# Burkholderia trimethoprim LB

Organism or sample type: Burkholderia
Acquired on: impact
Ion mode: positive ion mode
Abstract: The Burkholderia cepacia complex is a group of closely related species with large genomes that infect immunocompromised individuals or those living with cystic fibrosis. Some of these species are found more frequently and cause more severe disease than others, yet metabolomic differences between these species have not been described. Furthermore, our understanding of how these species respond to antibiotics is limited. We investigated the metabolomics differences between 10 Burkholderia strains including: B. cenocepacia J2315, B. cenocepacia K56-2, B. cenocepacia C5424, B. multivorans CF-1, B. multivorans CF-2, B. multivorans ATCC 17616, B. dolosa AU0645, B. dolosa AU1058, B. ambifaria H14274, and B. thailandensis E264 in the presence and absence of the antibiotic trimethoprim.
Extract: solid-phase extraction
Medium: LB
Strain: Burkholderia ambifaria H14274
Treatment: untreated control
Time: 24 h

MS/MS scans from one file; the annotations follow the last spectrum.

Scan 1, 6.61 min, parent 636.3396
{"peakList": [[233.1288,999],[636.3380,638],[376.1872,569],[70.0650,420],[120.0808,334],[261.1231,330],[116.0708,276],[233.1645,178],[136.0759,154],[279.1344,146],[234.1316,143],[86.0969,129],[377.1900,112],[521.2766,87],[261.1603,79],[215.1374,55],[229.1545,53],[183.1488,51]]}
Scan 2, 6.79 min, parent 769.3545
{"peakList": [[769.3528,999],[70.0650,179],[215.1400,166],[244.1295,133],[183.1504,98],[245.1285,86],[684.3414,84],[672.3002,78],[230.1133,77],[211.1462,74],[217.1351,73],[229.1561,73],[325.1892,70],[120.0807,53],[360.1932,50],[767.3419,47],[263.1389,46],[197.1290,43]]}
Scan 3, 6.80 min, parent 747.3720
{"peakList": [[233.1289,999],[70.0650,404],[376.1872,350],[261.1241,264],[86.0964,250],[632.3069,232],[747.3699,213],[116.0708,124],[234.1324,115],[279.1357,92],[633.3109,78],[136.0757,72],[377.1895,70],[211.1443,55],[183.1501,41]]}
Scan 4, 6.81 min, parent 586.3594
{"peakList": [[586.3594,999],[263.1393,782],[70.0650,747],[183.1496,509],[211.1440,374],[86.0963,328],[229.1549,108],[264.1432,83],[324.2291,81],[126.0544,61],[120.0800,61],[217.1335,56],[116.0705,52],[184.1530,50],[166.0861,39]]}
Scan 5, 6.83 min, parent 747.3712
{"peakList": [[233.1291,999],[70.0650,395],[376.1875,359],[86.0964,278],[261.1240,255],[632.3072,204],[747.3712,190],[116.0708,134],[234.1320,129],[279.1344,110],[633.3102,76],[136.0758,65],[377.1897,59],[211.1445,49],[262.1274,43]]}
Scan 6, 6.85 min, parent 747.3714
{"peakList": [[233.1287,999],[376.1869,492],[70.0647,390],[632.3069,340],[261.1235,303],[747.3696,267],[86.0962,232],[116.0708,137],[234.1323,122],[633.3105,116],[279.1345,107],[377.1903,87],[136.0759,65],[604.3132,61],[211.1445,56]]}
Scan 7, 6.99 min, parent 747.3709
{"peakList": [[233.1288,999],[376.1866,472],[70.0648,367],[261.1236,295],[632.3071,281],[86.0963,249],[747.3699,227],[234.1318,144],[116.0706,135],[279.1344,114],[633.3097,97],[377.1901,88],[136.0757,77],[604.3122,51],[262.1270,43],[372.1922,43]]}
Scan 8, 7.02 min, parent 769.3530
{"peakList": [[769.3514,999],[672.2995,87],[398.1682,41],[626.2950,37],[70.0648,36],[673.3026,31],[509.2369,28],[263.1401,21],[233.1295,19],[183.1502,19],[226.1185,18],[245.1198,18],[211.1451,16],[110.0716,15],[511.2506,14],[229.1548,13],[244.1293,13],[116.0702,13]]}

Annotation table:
1 (636.3396): C34H46N5O7+; most likely C34H45N5O7 as [M+H]+. No structure assigned.
Peak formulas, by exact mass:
  70.0650 C4H8N+
  86.0969 C5H12N+
  116.0708 C5H10NO2+
  120.0808 C8H10N+
  136.0759 C8H10NO+
  229.1545 C11H21N2O3+
  233.1288 C13H17N2O2+
  233.1645 C14H21N2O+
  261.1231 C14H17N2O3+
  261.1603 C15H21N2O2+
  279.1344 C14H19N2O4+
  376.1872 C19H26N3O5+
  521.2766 C29H37N4O5+
  636.3380 precursor
Candidates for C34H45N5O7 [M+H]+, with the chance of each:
  CCC(C)C(NC(=O)C(N)Cc1ccccc1)C(=O)N1CCCC1C(=O)NC(Cc1ccc(O)cc1)C(=O)N1CCCC1C(=O)O (in silico): 7%
  CC(C)CC(NC(=O)C(N)Cc1ccccc1)C(=O)N1CCCC1C(=O)NC(Cc1ccc(O)cc1)C(=O)N1CCCC1C(=O)O (in silico): 3%
  none of these: 90%
2 (769.3545): C39H50N6NaO9+; most likely C39H50N6O9 as [M+Na]+. No structure assigned. Another ion of the same compound would help confirm this.
Peak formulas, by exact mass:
  70.0650 C4H8N+
  120.0807 C8H10N+
  229.1561 C14H22NaO+
  230.1133 C9H16N3O4+
  245.1285 C14H17N2O2+
  263.1389 C14H19N2O3+
  325.1892 C18H26N2NaO2+
  684.3414 C38H46N5O7+
  769.3528 precursor
3 (747.3720): C39H51N6O9+; most likely C39H50N6O9 as [M+H]+. No structure assigned.
Peak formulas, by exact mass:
  70.0650 C4H8N+
  86.0964 C5H12N+
  116.0708 C5H10NO2+
  136.0757 C8H10NO+
  211.1443 C11H19N2O2+
  233.1289 C13H17N2O2+
  261.1241 C14H17N2O3+
  279.1357 C15H15N6+
  376.1872 C19H26N3O5+
  632.3069 C34H42N5O7+
  747.3699 precursor
Candidates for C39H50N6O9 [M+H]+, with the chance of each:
  CC(C)CC(NC(=O)C(Cc1ccccc1)NC(=O)C1CCC(=O)N1)C(=O)N1CCCC1C(=O)NC(Cc1ccc(O)cc1)C(=O)N1CCCC1C(=O)O (in silico): 16%
  none of these: 84%
4 (586.3594): C31H48N5O6+; most likely C31H47N5O6 as [M+H]+. No structure assigned. Confidence 1.00.
Peak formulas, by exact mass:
  70.0650 C4H8N+
  86.0963 C5H12N+
  116.0705 C5H10NO2+
  120.0800 C8H10N+
  126.0544 C6H8NO2+
  166.0861 C9H12NO2+
  211.1440 C11H19N2O2+
  217.1335 C13H17N2O+
  229.1549 C11H21N2O3+
  263.1393 C14H19N2O3+
  324.2291 C17H30N3O3+
  586.3594 precursor
Candidates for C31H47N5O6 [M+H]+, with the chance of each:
  CC(C)CC(N)C(=O)N1CCCC1C(=O)NC(CC(C)C)C(=O)N1CCCC1C(=O)NC(Cc1ccccc1)C(=O)O: 27%
  CCC(C)C(NC(=O)C1CCCN1C(=O)C(N)CC(C)C)C(=O)N1CCCC1C(=O)NC(Cc1ccccc1)C(=O)O (in silico): 6%
  CCC(C)C(N)C(=O)N1CCCC1C(=O)NC(CC(C)C)C(=O)N1CCCC1C(=O)NC(Cc1ccccc1)C(=O)O (in silico): 3%
  none of these: 64%
5 (747.3712): C39H51N6O9+; most likely C39H50N6O9 as [M+H]+. No structure assigned. Likely class: Polypeptides. Confidence 0.99.
Peak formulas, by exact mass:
  70.0650 C4H8N+
  86.0964 C5H12N+
  116.0708 C5H10NO2+
  136.0758 C8H10NO+
  211.1445 C11H19N2O2+
  233.1291 C13H17N2O2+
  261.1240 C14H17N2O3+
  376.1875 C19H26N3O5+
  632.3072 C34H42N5O7+
  747.3712 precursor
Candidates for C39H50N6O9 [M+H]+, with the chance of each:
  CC(C)CC(NC(=O)C(Cc1ccccc1)NC(=O)C1CCC(=O)N1)C(=O)N1CCCC1C(=O)NC(Cc1ccc(O)cc1)C(=O)N1CCCC1C(=O)O (in silico): 16%
  none of these: 84%
6 (747.3714): C39H51N6O9+; most likely C39H50N6O9 as [M+H]+. No structure assigned. Confidence 0.99.
Peak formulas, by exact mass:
  70.0647 C4H8N+
  86.0962 C5H12N+
  116.0708 C5H10NO2+
  136.0759 C8H10NO+
  211.1445 C11H19N2O2+
  233.1287 C13H17N2O2+
  261.1235 C14H17N2O3+
  376.1869 C19H26N3O5+
  604.3132 C33H42N5O6+
  632.3069 C34H42N5O7+
  747.3696 precursor
Candidates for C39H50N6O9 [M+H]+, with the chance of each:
  CC(C)CC(NC(=O)C(Cc1ccccc1)NC(=O)C1CCC(=O)N1)C(=O)N1CCCC1C(=O)NC(Cc1ccc(O)cc1)C(=O)N1CCCC1C(=O)O (in silico): 16%
  none of these: 84%
7 (747.3709): C39H51N6O9+; most likely C39H50N6O9 as [M+H]+. No structure assigned. Confidence 0.99.
Peak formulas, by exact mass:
  70.0648 C4H8N+
  86.0963 C5H12N+
  116.0706 C5H10NO2+
  136.0757 C8H10NO+
  233.1288 C13H17N2O2+
  261.1236 C14H17N2O3+
  372.1922 C20H26N3O4+
  376.1866 C19H26N3O5+
  604.3122 C33H42N5O6+
  632.3071 C34H42N5O7+
  747.3699 precursor
Candidates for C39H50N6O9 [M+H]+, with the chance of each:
  CC(C)CC(NC(=O)C(Cc1ccccc1)NC(=O)C1CCC(=O)N1)C(=O)N1CCCC1C(=O)NC(Cc1ccc(O)cc1)C(=O)N1CCCC1C(=O)O (in silico): 16%
  none of these: 84%
8 (769.3530): C39H50N6NaO9+; most likely C39H50N6O9 as [M+Na]+. No structure assigned. Likely class: Polypeptides. Another ion of the same compound would help confirm this.
Peak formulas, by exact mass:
  70.0648 C4H8N+
  110.0716 C5H8N3+
  116.0702 C5H10NO2+
  226.1185 C10H16N3O3+
  229.1548 C11H21N2O3+
  244.1293 C10H18N3O4+
  769.3514 precursor
